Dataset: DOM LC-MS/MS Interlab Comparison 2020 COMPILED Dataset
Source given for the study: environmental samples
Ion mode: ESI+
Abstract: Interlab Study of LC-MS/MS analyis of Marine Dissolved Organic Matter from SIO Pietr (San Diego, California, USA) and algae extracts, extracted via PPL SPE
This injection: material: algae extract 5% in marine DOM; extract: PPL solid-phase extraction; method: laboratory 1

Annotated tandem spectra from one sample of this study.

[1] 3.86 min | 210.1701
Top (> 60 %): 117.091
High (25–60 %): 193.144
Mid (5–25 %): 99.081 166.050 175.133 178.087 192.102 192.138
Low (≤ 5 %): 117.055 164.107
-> Ion C9H24NO4+, likely [M+NH4]+ of C9H20O4; structure open. Class: Organooxygen compounds. Confidence 0.94.
Assigned peaks: 99.081 = C6H11O+; 117.091 = C6H13O2+ (C3H11NO2 lost); 175.133 = C9H19O3+ (H2O + NH3 lost); 193.144 = C9H21O4+ (NH3 lost)

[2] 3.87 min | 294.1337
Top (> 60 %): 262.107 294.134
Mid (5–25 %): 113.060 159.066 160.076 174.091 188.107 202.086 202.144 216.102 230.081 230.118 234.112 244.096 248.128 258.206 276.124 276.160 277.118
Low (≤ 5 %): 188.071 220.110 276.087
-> Ion C15H20NO5+, likely [M+H]+ of C15H19NO5; structure open. Confidence 0.87.
Assigned peaks: 113.060 = C6H9O2+; 159.066 = C7H11O4+; 160.076 = C10H10NO+; 174.091 = C11H12NO+; 188.071 = C11H10NO2+; 188.107 = C12H14NO+; 202.086 = C12H12NO2+ (C3H8O3 lost); 216.102 = C13H14NO2+ (C2H6O3 lost); 230.081 = C13H12NO3+ (C2H8O2 lost); 230.118 = C14H16NO2+ (CH2O2 + H2O lost); 234.112 = C13H16NO3+ (C2H4O2 lost); 248.128 = C14H18NO3+ (CH2O2 lost); 262.107 = C14H16NO4+ (CH4O lost); 276.124 = C15H18NO4+ (H2O lost); 294.134 = C15H20NO5+ (precursor)

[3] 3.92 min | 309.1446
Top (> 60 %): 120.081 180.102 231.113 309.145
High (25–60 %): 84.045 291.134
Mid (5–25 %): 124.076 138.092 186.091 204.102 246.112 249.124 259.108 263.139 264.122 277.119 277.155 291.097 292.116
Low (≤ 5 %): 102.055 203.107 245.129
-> Composition C15H21N2O5+; not identified further. Confidence 1.00.
Assigned peaks: 84.045 = C4H6NO+; 102.055 = C4H8NO2+; 120.081 = C8H10N+; 124.076 = C7H10NO+; 138.092 = C8H12NO+; 180.102 = C10H14NO2+; 186.091 = C12H12NO+; 203.107 = C13H15O2+; 204.102 = C12H14NO2+; 231.113 = C13H15N2O2+ (C2H6O3 lost); 245.129 = C14H17N2O2+ (CH2O2 + H2O lost); 246.112 = C14H16NO3+ (CH5NO2 lost); 249.124 = C13H17N2O3+ (C2H4O2 lost); 259.108 = C14H15N2O3+ (CH6O2 lost); 263.139 = C14H19N2O3+ (CH2O2 lost); 264.122 = C14H18NO4+ (CH3NO lost); 277.119 = C14H17N2O4+ (CH4O lost); 291.134 = C15H19N2O4+ (H2O lost); 309.145 = C15H21N2O5+ (precursor)

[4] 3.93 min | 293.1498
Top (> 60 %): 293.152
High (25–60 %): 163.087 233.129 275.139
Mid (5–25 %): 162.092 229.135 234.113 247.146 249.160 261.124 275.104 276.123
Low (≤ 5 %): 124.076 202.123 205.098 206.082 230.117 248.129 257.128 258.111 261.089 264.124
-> Ion C15H21N2O4+, likely [M+H]+ of C15H20N2O4; structure open. Confidence 0.83.
Assigned peaks: 124.076 = C7H10NO+; 162.092 = C10H12NO+; 163.087 = C9H11N2O+; 202.123 = C13H16NO+ (C2H5NO3 lost); 206.082 = C11H12NO3+ (C4H9NO lost); 229.135 = C14H17N2O+ (CH2O2 + H2O lost); 230.117 = C14H16NO2+ (CH5NO2 lost); 233.129 = C13H17N2O2+ (C2H4O2 lost); 234.113 = C13H16NO3+ (C2H5NO lost); 248.129 = C14H18NO3+ (CH3NO lost); 249.160 = C14H21N2O2+ (CO2 lost); 261.124 = C14H17N2O3+ (CH4O lost); 264.124 = C14H18NO4+ (CH3N lost); 275.139 = C15H19N2O3+ (H2O lost); 276.123 = C15H18NO4+ (NH3 lost); 293.152 = C15H21N2O4+ (precursor)

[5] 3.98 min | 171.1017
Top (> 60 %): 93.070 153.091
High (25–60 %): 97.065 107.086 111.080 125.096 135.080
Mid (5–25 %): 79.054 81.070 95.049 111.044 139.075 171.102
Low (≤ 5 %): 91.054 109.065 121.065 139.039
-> Composition C9H15O3+; not identified further. Confidence 1.00.
Assigned peaks: 79.054 = C6H7+ (C3H8O3 lost); 81.070 = C6H9+ (C3H6O3 lost); 91.054 = C7H7+ (C2H8O3 lost); 93.070 = C7H9+ (C2H6O3 lost); 95.049 = C6H7O+ (C3H8O2 lost); 97.065 = C6H9O+ (C3H6O2 lost); 107.086 = C8H11+ (CH2O2 + H2O lost); 109.065 = C7H9O+ (C2H6O2 lost); 111.044 = C6H7O2+ (C3H8O lost); 111.080 = C7H11O+ (C2H4O2 lost); 121.065 = C8H9O+ (CH6O2 lost); 125.096 = C8H13O+ (CH2O2 lost); 135.080 = C9H11O+ (2 H2O lost); 139.075 = C8H11O2+ (CH4O lost); 153.091 = C9H13O2+ (H2O lost); 171.102 = C9H15O3+ (precursor)

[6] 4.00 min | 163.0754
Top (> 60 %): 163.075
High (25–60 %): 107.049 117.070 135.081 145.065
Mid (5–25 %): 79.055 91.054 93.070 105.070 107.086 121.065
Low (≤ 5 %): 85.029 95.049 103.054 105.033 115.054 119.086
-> Composition C10H11O2+; not identified further. Confidence 1.00.
Assigned peaks: 79.055 = C6H7+ (C4H4O2 lost); 85.029 = C4H5O2+ (C6H6 lost); 91.054 = C7H7+ (C3H4O2 lost); 93.070 = C7H9+ (C3H2O2 lost); 95.049 = C6H7O+ (C4H4O lost); 103.054 = C8H7+ (C2H4O2 lost); 105.033 = C7H5O+ (C3H6O lost); 105.070 = C8H9+ (C2H2O2 lost); 107.049 = C7H7O+ (C3H4O lost); 107.086 = C8H11+ (C2O2 lost); 115.054 = C9H7+ (CH4O2 lost); 117.070 = C9H9+ (CH2O2 lost); 119.086 = C9H11+ (CO2 lost); 121.065 = C8H9O+ (C2H2O lost); 135.081 = C9H11O+ (CO lost); 145.065 = C10H9O+ (H2O lost); 163.075 = C10H11O2+ (precursor)

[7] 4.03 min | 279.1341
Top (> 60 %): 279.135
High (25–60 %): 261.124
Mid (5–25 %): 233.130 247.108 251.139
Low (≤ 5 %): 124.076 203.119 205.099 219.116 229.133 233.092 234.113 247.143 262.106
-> Composition C14H19N2O4+; not identified further. Confidence 0.91.
Assigned peaks: 124.076 = C7H10NO+; 203.119 = C12H15N2O+ (C2H4O3 lost); 233.092 = C12H13N2O3+ (C2H6O lost); 234.113 = C13H16NO3+ (CH3NO lost); 247.108 = C13H15N2O3+ (CH4O lost); 251.139 = C13H19N2O3+ (CO lost); 261.124 = C14H17N2O3+ (H2O lost); 279.135 = C14H19N2O4+ (precursor)

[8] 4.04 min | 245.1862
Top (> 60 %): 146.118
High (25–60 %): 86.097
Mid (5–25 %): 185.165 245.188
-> Ion C12H25N2O3+, likely [M+H]+ of C12H24N2O3; structure open. Confidence 0.97.
Possible structures for C12H24N2O3 [M+H]+ (probability): COC(=O)C(CC(C)C)NC(=O)C(N)C(C)C 12%; not listed 88%
Assigned peaks: 86.097 = C5H12N+; 146.118 = C7H16NO2+ (C5H9NO lost); 185.165 = C10H21N2O+ (C2H4O2 lost); 245.188 = C12H25N2O3+ (precursor)

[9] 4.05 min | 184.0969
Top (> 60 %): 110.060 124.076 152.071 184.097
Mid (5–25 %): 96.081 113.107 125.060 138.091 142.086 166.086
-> Composition C9H14NO3+; not identified further. Confidence 1.00.
Assigned peaks: 96.081 = C6H10N+ (C3H4O3 lost); 110.060 = C6H8NO+ (C3H6O2 lost); 124.076 = C7H10NO+ (C2H4O2 lost); 125.060 = C7H9O2+ (C2H5NO lost); 138.091 = C8H12NO+ (CH2O2 lost); 142.086 = C7H12NO2+ (C2H2O lost); 152.071 = C8H10NO2+ (CH4O lost); 166.086 = C9H12NO2+ (H2O lost); 184.097 = C9H14NO3+ (precursor)

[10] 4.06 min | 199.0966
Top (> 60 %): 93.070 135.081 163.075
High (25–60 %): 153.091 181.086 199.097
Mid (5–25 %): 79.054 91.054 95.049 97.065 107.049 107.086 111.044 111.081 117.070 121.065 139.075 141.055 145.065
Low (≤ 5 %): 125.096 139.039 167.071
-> Composition C10H15O4+; not identified further. Confidence 1.00.
Assigned peaks: 79.054 = C6H7+; 91.054 = C7H7+; 93.070 = C7H9+; 95.049 = C6H7O+; 97.065 = C6H9O+; 107.049 = C7H7O+ (C3H8O3 lost); 107.086 = C8H11+ (C2H4O4 lost); 111.044 = C6H7O2+ (C4H8O2 lost); 111.081 = C7H11O+ (C3H4O3 lost); 117.070 = C9H9+ (CH6O4 lost); 121.065 = C8H9O+ (C2H6O3 lost); 125.096 = C8H13O+ (C2H2O3 lost); 135.081 = C9H11O+ (CH2O2 + H2O lost); 139.039 = C7H7O3+ (C3H8O lost); 139.075 = C8H11O2+ (C2H4O2 lost); 141.055 = C7H9O3+ (C3H6O lost); 145.065 = C10H9O+ (3 H2O lost); 153.091 = C9H13O2+ (CH2O2 lost); 163.075 = C10H11O2+ (2 H2O lost); 167.071 = C9H11O3+ (CH4O lost); 181.086 = C10H13O3+ (H2O lost); 199.097 = C10H15O4+ (precursor)

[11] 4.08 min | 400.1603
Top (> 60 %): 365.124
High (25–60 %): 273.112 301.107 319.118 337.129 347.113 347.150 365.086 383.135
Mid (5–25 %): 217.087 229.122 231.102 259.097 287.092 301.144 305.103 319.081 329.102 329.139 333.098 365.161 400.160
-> Composition C18H26NO9+; not identified further. Confidence 1.00.
Assigned peaks: 217.087 = C13H13O3+; 229.122 = C15H17O2+; 231.102 = C14H15O3+; 259.097 = C15H15O4+; 273.112 = C16H17O4+; 287.092 = C16H15O5+; 301.107 = C17H17O5+ (CH9NO4 lost); 305.103 = C16H17O6+ (C2H9NO3 lost); 319.081 = C16H15O7+ (C2H11NO2 lost); 319.118 = C17H19O6+ (CH7NO3 lost); 329.102 = C18H17O6+ (H9NO3 lost); 333.098 = C17H17O7+ (CH9NO2 lost); 337.129 = C17H21O7+ (CH5NO2 lost); 347.113 = C18H19O7+ (2 H2O + NH3 lost); 365.124 = C18H21O8+ (H2O + NH3 lost); 383.135 = C18H23O9+ (NH3 lost); 400.160 = C18H26NO9+ (precursor)

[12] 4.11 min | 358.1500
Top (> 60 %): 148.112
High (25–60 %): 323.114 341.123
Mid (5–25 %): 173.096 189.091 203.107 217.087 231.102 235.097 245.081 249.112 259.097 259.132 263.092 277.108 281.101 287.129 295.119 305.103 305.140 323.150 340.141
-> Composition C16H24NO8+; not identified further. Confidence 1.00.
Assigned peaks: 173.096 = C12H13O+; 189.091 = C12H13O2+; 203.107 = C13H15O2+; 217.087 = C13H13O3+; 231.102 = C14H15O3+; 235.097 = C13H15O4+; 245.081 = C14H13O4+; 249.112 = C14H17O4+; 259.097 = C15H15O4+ (CH9NO4 lost); 263.092 = C14H15O5+ (C2H9NO3 lost); 277.108 = C15H17O5+ (CH7NO3 lost); 295.119 = C15H19O6+ (CH5NO2 lost); 305.103 = C16H17O6+ (2 H2O + NH3 lost); 341.123 = C16H21O8+ (NH3 lost)
